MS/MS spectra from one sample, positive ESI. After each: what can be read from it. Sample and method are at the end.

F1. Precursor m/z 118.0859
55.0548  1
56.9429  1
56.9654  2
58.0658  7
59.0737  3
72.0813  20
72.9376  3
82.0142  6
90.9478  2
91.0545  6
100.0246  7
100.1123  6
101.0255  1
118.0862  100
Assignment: Composition C5H12NO2+; not identified further. It comes off at 1.4 min.
Assigned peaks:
- 58.0658: C3H8N+ loss of C2H4O2
- 72.0813: C4H10N+ loss of CH2O2
- 118.0862: C5H12NO2+ precursor

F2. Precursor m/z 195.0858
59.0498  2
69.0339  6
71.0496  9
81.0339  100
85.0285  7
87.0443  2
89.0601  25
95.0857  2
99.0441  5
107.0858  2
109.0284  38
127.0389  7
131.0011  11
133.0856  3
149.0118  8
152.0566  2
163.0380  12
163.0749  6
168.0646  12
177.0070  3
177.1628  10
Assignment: Formula C7H14O6, ion [M+H]+. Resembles Quebrachitol (COC1C(O)C(O)C(O)C(O)C1O) but not peak for peak; possibly an isomer. Class: Organic oxygen compounds > Organooxygen compounds. It comes off at 1.5 min.
Assigned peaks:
- 69.0339: C4H5O+
- 71.0496: C4H7O+
- 81.0339: C5H5O+
- 85.0285: C4H5O2+
- 99.0441: C5H7O2+ loss of C2H8O4
- 109.0284: C6H5O2+ loss of CH10O4
- 127.0389: C6H7O3+ loss of CH8O3

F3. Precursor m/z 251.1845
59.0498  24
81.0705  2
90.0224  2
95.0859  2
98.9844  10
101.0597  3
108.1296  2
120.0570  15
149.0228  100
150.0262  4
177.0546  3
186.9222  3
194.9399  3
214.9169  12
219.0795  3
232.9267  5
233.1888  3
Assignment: Unassigned. It comes off at 3.2 min.

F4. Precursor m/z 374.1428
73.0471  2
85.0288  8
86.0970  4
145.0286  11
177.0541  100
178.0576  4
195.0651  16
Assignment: Likely formula C16H20O9 ([M+NH4]+, ion C16H24NO9+). Likely class: Organooxygen compounds. It comes off at 7.0 min.
Assigned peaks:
- 85.0288: C4H5O2+
- 145.0286: C9H5O2+
- 177.0541: C10H9O3+
- 195.0651: C10H11O4+
Candidates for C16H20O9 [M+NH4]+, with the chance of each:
- COc1cc(C=CC(=O)O)ccc1OC1OC(CO)C(O)C(O)C1O (45%)
- Feruloyl Hexoside, COc1cc(C=CC(=O)OC2OC(CO)C(O)C(O)C2O)ccc1O (12%)
- COc1ccc(C=CC(=O)O)cc1OC1OC(CO)C(O)C(O)C1O (4%)
- something else (39%)

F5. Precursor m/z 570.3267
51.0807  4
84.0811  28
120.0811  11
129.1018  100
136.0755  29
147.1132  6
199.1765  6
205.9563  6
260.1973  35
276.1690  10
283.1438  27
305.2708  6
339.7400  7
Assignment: Likely formula C30H43N5O6 ([M+H]+, ion C30H44N5O6+). Likely class: Polypeptides. It comes off at 7.1 min.
Assigned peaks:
- 84.0811: C5H10N+
- 120.0811: C8H10N+
- 129.1018: C6H13N2O+
- 136.0755: C8H10NO+
- 147.1132: C6H15N2O2+
- 276.1690: C15H22N3O2+
- 283.1438: C17H19N2O2+
Candidates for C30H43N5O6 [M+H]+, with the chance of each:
- CC(C)CC(NC(=O)C(CCCCN)NC(=O)C(Cc1ccccc1)NC(=O)C(N)Cc1ccc(O)cc1)C(=O)O (in silico) (11%)
- CCC(C)C(NC(=O)C(CCCCN)NC(=O)C(Cc1ccccc1)NC(=O)C(N)Cc1ccc(O)cc1)C(=O)O (in silico) (5%)
- something else (84%)

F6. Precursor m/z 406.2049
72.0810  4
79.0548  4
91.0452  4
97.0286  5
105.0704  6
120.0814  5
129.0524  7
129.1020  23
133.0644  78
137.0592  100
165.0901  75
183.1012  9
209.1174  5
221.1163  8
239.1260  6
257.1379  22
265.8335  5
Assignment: Likely formula C18H28O9 ([M+NH4]+, ion C18H32NO9+). It comes off at 7.2 min.
Assigned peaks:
- 97.0286: C5H5O2+
- 105.0704: C8H9+
- 133.0644: C9H9O+
- 137.0592: C8H9O2+
- 165.0901: C10H13O2+
- 183.1012: C10H15O3+
- 209.1174: C12H17O3+
- 221.1163: C13H17O3+
- 257.1379: C13H21O5+
Candidates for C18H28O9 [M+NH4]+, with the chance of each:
- COc1cc(CCCO)ccc1OC(CO)COC1OCC(O)C(O)C1O (48%)
- something else (52%)

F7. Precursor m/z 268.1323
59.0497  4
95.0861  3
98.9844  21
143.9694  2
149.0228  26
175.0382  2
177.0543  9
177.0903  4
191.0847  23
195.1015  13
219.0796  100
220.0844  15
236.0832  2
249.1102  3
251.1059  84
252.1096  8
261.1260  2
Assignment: Composition C17H18NO2+; not identified further. It comes off at 7.3 min.
Assigned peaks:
- 191.0847: C15H11+ loss of C2H7NO2
- 219.0796: C16H11O+ loss of CH7NO
- 251.1059: C17H15O2+ loss of NH3

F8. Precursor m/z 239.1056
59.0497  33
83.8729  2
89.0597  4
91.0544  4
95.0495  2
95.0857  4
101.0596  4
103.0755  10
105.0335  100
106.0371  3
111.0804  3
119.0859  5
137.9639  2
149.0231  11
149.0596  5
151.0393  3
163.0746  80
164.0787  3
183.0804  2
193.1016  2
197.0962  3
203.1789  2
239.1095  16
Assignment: Ion formula probably C16H15O2+. It comes off at 7.5 min.
Assigned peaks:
- 59.0497: C3H7O+
- 101.0596: C5H9O2+
- 105.0335: C7H5O+
- 119.0859: C9H11+
- 149.0596: C9H9O2+ loss of C7H6
- 163.0746: C10H11O2+ loss of C6H4

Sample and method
Organisms in the study include: Bacteria, Fungi
Acquired on: Q Exactive Plus
Preparation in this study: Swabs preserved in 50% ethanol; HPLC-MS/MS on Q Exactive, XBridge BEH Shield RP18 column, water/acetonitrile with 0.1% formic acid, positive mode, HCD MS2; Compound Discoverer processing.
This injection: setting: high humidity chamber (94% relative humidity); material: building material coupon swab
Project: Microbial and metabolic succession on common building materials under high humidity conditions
